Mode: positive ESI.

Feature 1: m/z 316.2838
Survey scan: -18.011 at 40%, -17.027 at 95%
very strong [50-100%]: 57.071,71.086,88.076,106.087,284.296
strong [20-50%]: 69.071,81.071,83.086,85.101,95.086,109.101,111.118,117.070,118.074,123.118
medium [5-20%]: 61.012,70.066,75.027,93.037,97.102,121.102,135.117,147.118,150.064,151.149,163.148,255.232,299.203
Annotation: Composition C18H38NO3+; not identified further. (p = 1.00). It comes off at 1001 s. Collision energy 30.

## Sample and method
Source: Homo sapiens
MS platform: Agilent 6545 QTOF
Preparation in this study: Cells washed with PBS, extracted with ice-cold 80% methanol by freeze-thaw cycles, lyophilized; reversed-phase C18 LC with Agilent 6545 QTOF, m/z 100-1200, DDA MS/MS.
Extract: 80% methanol
Strain: MDA-MB-231
Material: breast cancer cells
Genotype: control (empty vector)
Run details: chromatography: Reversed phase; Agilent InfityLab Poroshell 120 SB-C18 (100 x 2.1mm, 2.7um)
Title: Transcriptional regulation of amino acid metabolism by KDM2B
